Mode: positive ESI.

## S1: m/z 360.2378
mz = 128.070 relInt = 1.00 id = C6H10NO2+
mz = 174.076 relInt = 0.74 id = C7H12NO4+
mz = 156.065 relInt = 0.71 id = C7H10NO3+
mz = 360.239 relInt = 0.15 id = C18H34NO6+ precursor
mz = 101.060 relInt = 0.10 id = C5H9O2+
mz = 126.091 relInt = 0.08 id = C7H12NO+
mz = 314.195 relInt = 0.07 id = C16H28NO5+ (loss of C2H6O)
mz = 174.112 relInt = 0.07 id = C8H16NO3+
The ion is C18H34NO6+. Likely class: Carboxylic acids and derivatives. Retention time: 163 s.

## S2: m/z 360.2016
mz = 128.070 relInt = 1.00 id = C6H10NO2+
mz = 174.076 relInt = 0.71 id = C7H12NO4+
mz = 156.065 relInt = 0.65 id = C7H10NO3+
mz = 360.201 relInt = 0.21 id = C17H30NO7+ precursor
mz = 126.091 relInt = 0.10 id = C7H12NO+
mz = 101.060 relInt = 0.10 id = C5H9O2+
mz = 314.197 relInt = 0.09 id = C16H28NO5+ (loss of CH2O2)
mz = 84.081 relInt = 0.04 id = C5H10N+
C17H30NO7+; most likely C17H29NO7 as [M+H]+. No structure assigned. Likely class: Carboxylic acids and derivatives. Retention time: 164 s.

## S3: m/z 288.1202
mz = 288.120 relInt = 1.00 id = C14H19NNaO4+ precursor
mz = 97.064 relInt = 0.30 id = C6H9O+
mz = 195.137 relInt = 0.14 id = C12H19O2+ (loss of C2NNaO2)
mz = 84.081 relInt = 0.08 id = C5H10N+
mz = 170.060 relInt = 0.05 id = C11H8NO+
mz = 95.085 relInt = 0.05 id = C7H11+
mz = 177.127 relInt = 0.05 id = C12H17O+
mz = 67.054 relInt = 0.05 id = C5H7+
mz = 159.117 relInt = 0.04 id = C12H15+
mz = 55.018 relInt = 0.04 id = C3H3O+
The ion is C14H19NNaO4+. Another ion of the same compound would help confirm this. Retention time: 170 s.

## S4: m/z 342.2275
mz = 342.228 relInt = 1.00 id = C18H32NO5+ precursor
mz = 324.217 relInt = 0.37 id = C18H30NO4+ (loss of H2O)
mz = 70.065 relInt = 0.25 id = C4H8N+
mz = 259.085 relInt = 0.24
mz = 84.081 relInt = 0.18 id = C5H10N+
mz = 301.096 relInt = 0.18
mz = 264.196 relInt = 0.10 id = C16H26NO2+ (loss of C2H6O3)
mz = 241.076 relInt = 0.09
mz = 319.107 relInt = 0.09
mz = 128.071 relInt = 0.08 id = C6H10NO2+
The ion is C18H32NO5+. Retention time: 173 s.

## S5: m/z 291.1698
mz = 166.086 relInt = 1.00 id = C9H12NO2+
mz = 135.080 relInt = 0.19 id = C9H11O+
mz = 273.184 relInt = 0.12
mz = 109.065 relInt = 0.09 id = C7H9O+
mz = 81.070 relInt = 0.07 id = C6H9+
mz = 93.070 relInt = 0.06 id = C7H9+
mz = 107.086 relInt = 0.06 id = C8H11+
mz = 217.159 relInt = 0.06 id = C15H21O+ (loss of CH2N2O2)
mz = 149.096 relInt = 0.06 id = C10H13O+
mz = 105.070 relInt = 0.06 id = C8H9+
Tentative composition C16H23N2O3+. Retention time: 182 s.

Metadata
Organism or sample type: Mus musculus
Instrument: Q Exactive
Latitude and longitude as deposited: 42.06 N, 87.67 W
Method: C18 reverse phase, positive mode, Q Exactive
Sleep: ad libitum
Material: stool
Treatment: MV
Time: surgery
Strain: C57BL/6N
Extract: methanol-water (1:1)
Title: ONR Primary - Stool
Tags: sleep, GNPS, ONR, Stool, Metabolomics
